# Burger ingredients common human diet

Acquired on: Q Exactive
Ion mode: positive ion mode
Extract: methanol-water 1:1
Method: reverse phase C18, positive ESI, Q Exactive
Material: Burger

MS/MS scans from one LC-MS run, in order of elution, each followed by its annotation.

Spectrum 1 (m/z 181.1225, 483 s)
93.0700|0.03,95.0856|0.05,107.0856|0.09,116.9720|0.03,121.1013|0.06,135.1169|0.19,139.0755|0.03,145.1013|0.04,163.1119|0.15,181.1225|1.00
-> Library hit: Dihydroactinidiolide; C11H16O2; [M+H]+; CC1(C)CCCC2(C)OC(=O)C=C12. Compound class: Benzofurans.
Fragment ions: 93.0700 = C7H9+ (loss of C4H8O2) | 95.0856 = C7H11+ (loss of C4H6O2) | 107.0856 = C8H11+ (loss of C3H6O2) | 121.1013 = C9H13+ (loss of C2H4O2) | 135.1169 = C10H15+ (loss of CH2O2) | 139.0755 = C8H11O2+ (loss of C3H6) | 145.1013 = C11H13+ (loss of 2 H2O) | 163.1119 = C11H15O+ (loss of H2O) | 181.1225 = C11H17O2+ precursor

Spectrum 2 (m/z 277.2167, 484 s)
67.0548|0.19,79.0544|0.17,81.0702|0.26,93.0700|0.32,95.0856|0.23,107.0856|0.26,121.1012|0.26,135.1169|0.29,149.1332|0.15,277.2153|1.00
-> Composition C18H29O2+; not identified further. (p = 1.00).
Fragment ions: 67.0548 = C5H7+ | 79.0544 = C6H7+ | 81.0702 = C6H9+ | 93.0700 = C7H9+ | 95.0856 = C7H11+ | 107.0856 = C8H11+ | 121.1012 = C9H13+ | 135.1169 = C10H15+ | 149.1332 = C11H17+ | 277.2153 = C18H29O2+ precursor

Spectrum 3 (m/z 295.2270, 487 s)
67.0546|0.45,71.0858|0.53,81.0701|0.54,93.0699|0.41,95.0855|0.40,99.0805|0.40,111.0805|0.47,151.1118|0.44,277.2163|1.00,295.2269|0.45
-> Composition C18H31O3+; not identified further. (p = 1.00).
Fragment ions: 67.0546 = C5H7+ | 71.0858 = C5H11+ | 81.0701 = C6H9+ | 93.0699 = C7H9+ | 95.0855 = C7H11+ | 99.0805 = C6H11O+ | 111.0805 = C7H11O+ | 151.1118 = C10H15O+ | 277.2163 = C18H29O2+ (loss of H2O) | 295.2269 = C18H31O3+ precursor

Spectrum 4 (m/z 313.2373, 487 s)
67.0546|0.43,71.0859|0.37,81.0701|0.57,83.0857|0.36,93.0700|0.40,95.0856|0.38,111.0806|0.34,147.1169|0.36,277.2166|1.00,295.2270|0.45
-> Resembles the [M+H-H2O]+ spectrum of FA 18:2;O3 (m/z 311.2217); the precursor differs by +H2. That gives C18H33O4+. Likely change: two more hydrogens (a reduced form). The link is tentative.
Fragment ions: 67.0546 = C5H7+ | 71.0859 = C5H11+ | 81.0701 = C6H9+ | 83.0857 = C6H11+ | 93.0700 = C7H9+ | 95.0856 = C7H11+ | 111.0806 = C7H11O+ | 147.1169 = C11H15+ | 277.2166 = C18H29O2+ (loss of 2 H2O) | 295.2270 = C18H31O3+ (loss of H2O)

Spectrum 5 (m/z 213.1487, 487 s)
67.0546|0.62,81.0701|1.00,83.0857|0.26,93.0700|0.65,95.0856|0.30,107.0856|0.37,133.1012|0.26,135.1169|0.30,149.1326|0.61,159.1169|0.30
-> Composition C12H21O3+; not identified further. (p = 1.00).
Fragment ions: 67.0546 = C5H7+ | 81.0701 = C6H9+ | 83.0857 = C6H11+ | 93.0700 = C7H9+ | 95.0856 = C7H11+ | 107.0856 = C8H11+ | 133.1012 = C10H13+ (loss of C2H8O3) | 135.1169 = C10H15+ (loss of C2H6O3) | 149.1326 = C11H17+ (loss of CH2O2 + H2O) | 159.1169 = C12H15+ (loss of 3 H2O)

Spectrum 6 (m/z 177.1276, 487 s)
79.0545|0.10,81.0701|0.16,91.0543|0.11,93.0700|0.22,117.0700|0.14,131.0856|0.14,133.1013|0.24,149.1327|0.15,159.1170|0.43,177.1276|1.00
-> Composition C12H17O+; not identified further. (p = 1.00).
Fragment ions: 79.0545 = C6H7+ (loss of C6H10O) | 81.0701 = C6H9+ (loss of C6H8O) | 91.0543 = C7H7+ (loss of C5H10O) | 93.0700 = C7H9+ (loss of C5H8O) | 117.0700 = C9H9+ (loss of C3H8O) | 131.0856 = C10H11+ (loss of C2H6O) | 133.1013 = C10H13+ (loss of C2H4O) | 149.1327 = C11H17+ (loss of CO) | 159.1170 = C12H15+ (loss of H2O) | 177.1276 = C12H17O+ precursor

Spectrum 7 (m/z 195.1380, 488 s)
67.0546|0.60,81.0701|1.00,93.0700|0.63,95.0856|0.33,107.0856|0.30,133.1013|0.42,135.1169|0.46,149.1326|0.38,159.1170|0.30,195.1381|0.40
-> Composition C12H19O2+; not identified further. (p = 1.00).
Fragment ions: 67.0546 = C5H7+ | 81.0701 = C6H9+ | 93.0700 = C7H9+ | 95.0856 = C7H11+ | 107.0856 = C8H11+ (loss of C4H8O2) | 133.1013 = C10H13+ (loss of C2H6O2) | 135.1169 = C10H15+ (loss of C2H4O2) | 149.1326 = C11H17+ (loss of CH2O2) | 159.1170 = C12H15+ (loss of 2 H2O) | 195.1381 = C12H19O2+ precursor

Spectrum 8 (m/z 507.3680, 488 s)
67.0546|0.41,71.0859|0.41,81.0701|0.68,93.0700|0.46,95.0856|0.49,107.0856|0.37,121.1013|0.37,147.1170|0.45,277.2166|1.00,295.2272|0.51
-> Composition C30H51O6+; not identified further. (p = 0.98).
Fragment ions: 67.0546 = C5H7+ | 71.0859 = C5H11+ | 81.0701 = C6H9+ | 93.0700 = C7H9+ | 95.0856 = C7H11+ | 107.0856 = C8H11+ | 121.1013 = C9H13+ | 147.1170 = C11H15+ | 277.2166 = C18H29O2+ | 295.2272 = C18H31O3+

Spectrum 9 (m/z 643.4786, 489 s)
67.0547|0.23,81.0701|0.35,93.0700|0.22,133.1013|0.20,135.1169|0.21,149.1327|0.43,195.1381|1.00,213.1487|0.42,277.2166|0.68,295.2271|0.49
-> Composition C36H67O9+; not identified further. Another ion of the same compound would help confirm this. (p = 0.90).
Fragment ions: 67.0547 = C5H7+ | 81.0701 = C6H9+ | 93.0700 = C7H9+ | 133.1013 = C10H13+ | 135.1169 = C10H15+ | 149.1327 = C11H17+ | 195.1381 = C12H19O2+ | 213.1487 = C12H21O3+ | 277.2166 = C18H29O2+ | 295.2271 = C18H31O3+

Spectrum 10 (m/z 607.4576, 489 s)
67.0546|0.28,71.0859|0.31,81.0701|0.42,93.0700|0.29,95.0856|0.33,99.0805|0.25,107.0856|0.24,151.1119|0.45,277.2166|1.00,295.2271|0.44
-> Composition C36H63O7+; not identified further. Another ion of the same compound would help confirm this. (p = 0.94).
Fragment ions: 67.0546 = C5H7+ | 71.0859 = C5H11+ | 81.0701 = C6H9+ | 93.0700 = C7H9+ | 95.0856 = C7H11+ | 99.0805 = C6H11O+ | 107.0856 = C8H11+ | 151.1119 = C10H15O+ | 277.2166 = C18H29O2+ | 295.2271 = C18H31O3+

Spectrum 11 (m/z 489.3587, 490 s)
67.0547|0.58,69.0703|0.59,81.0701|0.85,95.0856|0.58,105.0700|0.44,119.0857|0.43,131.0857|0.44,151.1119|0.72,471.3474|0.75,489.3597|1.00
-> Composition C30H49O5+; not identified further. (p = 0.99).
Fragment ions: 67.0547 = C5H7+ | 69.0703 = C5H9+ | 81.0701 = C6H9+ | 95.0856 = C7H11+ | 105.0700 = C8H9+ | 119.0857 = C9H11+ | 131.0857 = C10H11+ | 151.1119 = C10H15O+ | 471.3474 = C30H47O4+ (loss of H2O) | 489.3597 = C30H49O5+ precursor

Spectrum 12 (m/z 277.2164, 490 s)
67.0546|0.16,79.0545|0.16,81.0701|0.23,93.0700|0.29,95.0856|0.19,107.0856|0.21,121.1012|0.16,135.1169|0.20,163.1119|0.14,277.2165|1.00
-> Composition C18H29O2+; not identified further. (p = 1.00).
Fragment ions: 67.0546 = C5H7+ | 79.0545 = C6H7+ | 81.0701 = C6H9+ | 93.0700 = C7H9+ | 95.0856 = C7H11+ | 107.0856 = C8H11+ | 121.1012 = C9H13+ | 135.1169 = C10H15+ | 163.1119 = C11H15O+ | 277.2165 = C18H29O2+ precursor

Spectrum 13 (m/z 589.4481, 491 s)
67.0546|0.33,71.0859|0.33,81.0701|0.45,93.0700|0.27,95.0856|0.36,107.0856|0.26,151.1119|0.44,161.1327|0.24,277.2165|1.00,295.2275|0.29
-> Composition C36H61O6+; not identified further. (p = 0.99).
Fragment ions: 67.0546 = C5H7+ | 71.0859 = C5H11+ | 81.0701 = C6H9+ | 93.0700 = C7H9+ | 95.0856 = C7H11+ | 107.0856 = C8H11+ | 151.1119 = C10H15O+ | 161.1327 = C12H17+ | 277.2165 = C18H29O2+ | 295.2275 = C18H31O3+

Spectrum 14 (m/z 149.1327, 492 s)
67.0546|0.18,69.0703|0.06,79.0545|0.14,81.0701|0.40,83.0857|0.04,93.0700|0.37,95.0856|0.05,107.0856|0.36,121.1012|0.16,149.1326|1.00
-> Composition C11H17+; not identified further. (p = 1.00).
Fragment ions: 67.0546 = C5H7+ (loss of C6H10) | 69.0703 = C5H9+ (loss of C6H8) | 79.0545 = C6H7+ (loss of C5H10) | 81.0701 = C6H9+ (loss of C5H8) | 83.0857 = C6H11+ (loss of C5H6) | 93.0700 = C7H9+ (loss of C4H8) | 95.0856 = C7H11+ (loss of C4H6) | 107.0856 = C8H11+ (loss of C3H6) | 121.1012 = C9H13+ (loss of C2H4) | 149.1326 = C11H17+ precursor

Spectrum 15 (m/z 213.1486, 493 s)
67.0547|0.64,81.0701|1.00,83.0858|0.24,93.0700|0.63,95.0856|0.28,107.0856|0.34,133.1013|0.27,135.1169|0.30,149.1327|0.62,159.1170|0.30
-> Composition C12H21O3+; not identified further. (p = 1.00).
Fragment ions: 67.0547 = C5H7+ | 81.0701 = C6H9+ | 83.0858 = C6H11+ | 93.0700 = C7H9+ | 95.0856 = C7H11+ | 107.0856 = C8H11+ | 133.1013 = C10H13+ (loss of C2H8O3) | 135.1169 = C10H15+ (loss of C2H6O3) | 149.1327 = C11H17+ (loss of CH2O2 + H2O) | 159.1170 = C12H15+ (loss of 3 H2O)

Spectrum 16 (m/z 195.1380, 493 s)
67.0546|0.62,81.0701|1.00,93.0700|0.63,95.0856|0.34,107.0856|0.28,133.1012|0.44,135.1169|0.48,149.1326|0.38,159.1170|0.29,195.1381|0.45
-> Composition C12H19O2+; not identified further. (p = 1.00).
Fragment ions: 67.0546 = C5H7+ | 81.0701 = C6H9+ | 93.0700 = C7H9+ | 95.0856 = C7H11+ | 107.0856 = C8H11+ (loss of C4H8O2) | 133.1012 = C10H13+ (loss of C2H6O2) | 135.1169 = C10H15+ (loss of C2H4O2) | 149.1326 = C11H17+ (loss of CH2O2) | 159.1170 = C12H15+ (loss of 2 H2O) | 195.1381 = C12H19O2+ precursor

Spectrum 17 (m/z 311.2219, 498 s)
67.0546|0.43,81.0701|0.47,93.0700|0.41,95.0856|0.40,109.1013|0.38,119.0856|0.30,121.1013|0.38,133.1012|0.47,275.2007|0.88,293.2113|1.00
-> Composition C18H31O4+; not identified further. (p = 1.00).
Fragment ions: 67.0546 = C5H7+ | 81.0701 = C6H9+ | 93.0700 = C7H9+ | 95.0856 = C7H11+ | 109.1013 = C8H13+ | 119.0856 = C9H11+ | 121.1013 = C9H13+ | 133.1012 = C10H13+ | 275.2007 = C18H27O2+ (loss of 2 H2O) | 293.2113 = C18H29O3+ (loss of H2O)

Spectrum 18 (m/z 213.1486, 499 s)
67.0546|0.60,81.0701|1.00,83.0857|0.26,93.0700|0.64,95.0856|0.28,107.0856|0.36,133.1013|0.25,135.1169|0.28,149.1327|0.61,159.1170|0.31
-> Composition C12H21O3+; not identified further. (p = 1.00).
Fragment ions: 67.0546 = C5H7+ | 81.0701 = C6H9+ | 83.0857 = C6H11+ | 93.0700 = C7H9+ | 95.0856 = C7H11+ | 107.0856 = C8H11+ | 133.1013 = C10H13+ (loss of C2H8O3) | 135.1169 = C10H15+ (loss of C2H6O3) | 149.1327 = C11H17+ (loss of CH2O2 + H2O) | 159.1170 = C12H15+ (loss of 3 H2O)

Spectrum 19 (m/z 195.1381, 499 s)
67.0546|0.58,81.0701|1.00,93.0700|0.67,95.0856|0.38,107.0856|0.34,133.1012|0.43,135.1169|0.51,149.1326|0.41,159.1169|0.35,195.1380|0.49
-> Composition C12H19O2+; not identified further. (p = 1.00).
Fragment ions: 67.0546 = C5H7+ | 81.0701 = C6H9+ | 93.0700 = C7H9+ | 95.0856 = C7H11+ | 107.0856 = C8H11+ (loss of C4H8O2) | 133.1012 = C10H13+ (loss of C2H6O2) | 135.1169 = C10H15+ (loss of C2H4O2) | 149.1326 = C11H17+ (loss of CH2O2) | 159.1169 = C12H15+ (loss of 2 H2O) | 195.1380 = C12H19O2+ precursor

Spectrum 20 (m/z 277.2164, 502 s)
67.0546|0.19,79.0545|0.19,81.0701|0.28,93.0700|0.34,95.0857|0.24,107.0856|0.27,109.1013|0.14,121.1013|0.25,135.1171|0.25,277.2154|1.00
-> Composition C18H29O2+; not identified further. Possibly formed in the source. (p = 1.00).
Fragment ions: 67.0546 = C5H7+ | 79.0545 = C6H7+ | 81.0701 = C6H9+ | 93.0700 = C7H9+ | 95.0857 = C7H11+ | 107.0856 = C8H11+ | 109.1013 = C8H13+ | 121.1013 = C9H13+ | 135.1171 = C10H15+ | 277.2154 = C18H29O2+ precursor

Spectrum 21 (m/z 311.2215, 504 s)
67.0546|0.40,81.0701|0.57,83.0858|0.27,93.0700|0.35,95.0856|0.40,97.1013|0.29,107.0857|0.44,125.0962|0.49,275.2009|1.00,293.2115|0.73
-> Composition C18H31O4+; not identified further. Class: Fatty Acyls. (p = 1.00).
Fragment ions: 67.0546 = C5H7+ | 81.0701 = C6H9+ | 83.0858 = C6H11+ | 93.0700 = C7H9+ | 95.0856 = C7H11+ | 97.1013 = C7H13+ | 107.0857 = C8H11+ | 125.0962 = C8H13O+ | 275.2009 = C18H27O2+ (loss of 2 H2O) | 293.2115 = C18H29O3+ (loss of H2O)

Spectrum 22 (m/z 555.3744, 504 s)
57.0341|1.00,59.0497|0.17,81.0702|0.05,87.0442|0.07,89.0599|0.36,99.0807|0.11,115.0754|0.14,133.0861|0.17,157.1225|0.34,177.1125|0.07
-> Composition C27H55O11+; not identified further. Another ion of the same compound would help confirm this. (p = 0.92).
Fragment ions: 57.0341 = C3H5O+ | 59.0497 = C3H7O+ | 81.0702 = C6H9+ | 87.0442 = C4H7O2+ | 89.0599 = C4H9O2+ | 99.0807 = C6H11O+ | 115.0754 = C6H11O2+ | 133.0861 = C6H13O3+ | 157.1225 = C9H17O2+ | 177.1125 = C8H17O4+

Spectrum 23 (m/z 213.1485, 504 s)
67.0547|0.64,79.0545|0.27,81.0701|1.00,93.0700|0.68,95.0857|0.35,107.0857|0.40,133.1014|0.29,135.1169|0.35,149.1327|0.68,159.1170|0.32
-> Composition C12H21O3+; not identified further. (p = 1.00).
Fragment ions: 67.0547 = C5H7+ | 79.0545 = C6H7+ | 81.0701 = C6H9+ | 93.0700 = C7H9+ | 95.0857 = C7H11+ | 107.0857 = C8H11+ | 133.1014 = C10H13+ (loss of C2H8O3) | 135.1169 = C10H15+ (loss of C2H6O3) | 149.1327 = C11H17+ (loss of CH2O2 + H2O) | 159.1170 = C12H15+ (loss of 3 H2O)

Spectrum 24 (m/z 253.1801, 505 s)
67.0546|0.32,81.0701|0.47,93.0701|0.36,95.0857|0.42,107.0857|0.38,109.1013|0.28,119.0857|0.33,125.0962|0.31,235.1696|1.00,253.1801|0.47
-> Composition C15H25O3+; not identified further. (p = 1.00).
Fragment ions: 67.0546 = C5H7+ | 81.0701 = C6H9+ | 93.0701 = C7H9+ | 95.0857 = C7H11+ | 107.0857 = C8H11+ | 109.1013 = C8H13+ | 119.0857 = C9H11+ | 125.0962 = C8H13O+ | 235.1696 = C15H23O2+ (loss of H2O) | 253.1801 = C15H25O3+ precursor

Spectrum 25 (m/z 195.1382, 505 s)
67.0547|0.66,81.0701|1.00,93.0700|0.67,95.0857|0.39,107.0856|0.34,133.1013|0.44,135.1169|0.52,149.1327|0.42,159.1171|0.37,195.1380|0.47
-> Composition C12H19O2+; not identified further. Possibly formed in the source. (p = 1.00).
Fragment ions: 67.0547 = C5H7+ | 81.0701 = C6H9+ | 93.0700 = C7H9+ | 95.0857 = C7H11+ | 107.0856 = C8H11+ (loss of C4H8O2) | 133.1013 = C10H13+ (loss of C2H6O2) | 135.1169 = C10H15+ (loss of C2H4O2) | 149.1327 = C11H17+ (loss of CH2O2) | 159.1171 = C12H15+ (loss of 2 H2O) | 195.1380 = C12H19O2+ precursor

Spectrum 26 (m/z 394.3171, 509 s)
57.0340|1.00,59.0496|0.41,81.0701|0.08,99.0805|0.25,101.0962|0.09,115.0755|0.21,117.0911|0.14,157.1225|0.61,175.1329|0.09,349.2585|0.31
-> Likely formula C20H40O6 ([M+NH4]+, ion C20H44NO6+). Class: Organooxygen compounds. (p = 0.95).
Candidates for C20H40O6 [M+NH4]+, with the chance of each: C=CCOCC(C)OCC(C)OCC(C)OCC(C)OCC(C)OCC (in silico) 8% | C=CCOC(C)COC(C)COC(C)COC(C)COC(C)COCC (in silico) 4% | not listed 88%
Fragment ions: 57.0340 = C3H5O+ | 59.0496 = C3H7O+ | 81.0701 = C6H9+ | 99.0805 = C6H11O+ | 101.0962 = C6H13O+ | 115.0755 = C6H11O2+ | 117.0911 = C6H13O2+ | 157.1225 = C9H17O2+ | 175.1329 = C9H19O3+ | 349.2585 = C18H37O6+ (loss of C2H7N)

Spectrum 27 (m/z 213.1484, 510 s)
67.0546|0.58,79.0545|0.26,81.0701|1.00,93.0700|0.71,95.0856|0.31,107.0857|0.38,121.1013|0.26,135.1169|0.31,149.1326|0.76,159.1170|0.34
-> Composition C12H21O3+; not identified further. (p = 1.00).
Fragment ions: 67.0546 = C5H7+ | 79.0545 = C6H7+ | 81.0701 = C6H9+ | 93.0700 = C7H9+ | 95.0856 = C7H11+ | 107.0857 = C8H11+ | 121.1013 = C9H13+ (loss of C3H8O3) | 135.1169 = C10H15+ (loss of C2H6O3) | 149.1326 = C11H17+ (loss of CH2O2 + H2O) | 159.1170 = C12H15+ (loss of 3 H2O)

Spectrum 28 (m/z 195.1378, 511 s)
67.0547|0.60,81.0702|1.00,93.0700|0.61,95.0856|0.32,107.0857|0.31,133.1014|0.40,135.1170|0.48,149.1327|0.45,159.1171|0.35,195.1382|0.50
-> Composition C12H19O2+; not identified further. (p = 1.00).
Fragment ions: 67.0547 = C5H7+ | 81.0702 = C6H9+ | 93.0700 = C7H9+ | 95.0856 = C7H11+ | 107.0857 = C8H11+ (loss of C4H8O2) | 133.1014 = C10H13+ (loss of C2H6O2) | 135.1170 = C10H15+ (loss of C2H4O2) | 149.1327 = C11H17+ (loss of CH2O2) | 159.1171 = C12H15+ (loss of 2 H2O) | 195.1382 = C12H19O2+ precursor

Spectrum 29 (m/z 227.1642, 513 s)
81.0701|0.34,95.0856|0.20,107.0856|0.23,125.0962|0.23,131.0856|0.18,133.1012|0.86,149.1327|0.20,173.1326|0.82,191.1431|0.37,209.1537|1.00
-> Composition C13H23O3+; not identified further. (p = 1.00).
Fragment ions: 81.0701 = C6H9+ | 95.0856 = C7H11+ | 107.0856 = C8H11+ | 125.0962 = C8H13O+ | 131.0856 = C10H11+ (loss of C3H12O3) | 133.1012 = C10H13+ (loss of C3H10O3) | 149.1327 = C11H17+ (loss of C2H6O3) | 173.1326 = C13H17+ (loss of 3 H2O) | 191.1431 = C13H19O+ (loss of 2 H2O) | 209.1537 = C13H21O2+ (loss of H2O)

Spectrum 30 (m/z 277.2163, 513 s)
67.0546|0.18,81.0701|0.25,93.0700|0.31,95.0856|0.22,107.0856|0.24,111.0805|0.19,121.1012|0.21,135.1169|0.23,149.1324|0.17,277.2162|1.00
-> Composition C18H29O2+; not identified further. (p = 1.00).
Fragment ions: 67.0546 = C5H7+ | 81.0701 = C6H9+ | 93.0700 = C7H9+ | 95.0856 = C7H11+ | 107.0856 = C8H11+ | 111.0805 = C7H11O+ | 121.1012 = C9H13+ | 135.1169 = C10H15+ | 149.1324 = C11H17+ | 277.2162 = C18H29O2+ precursor
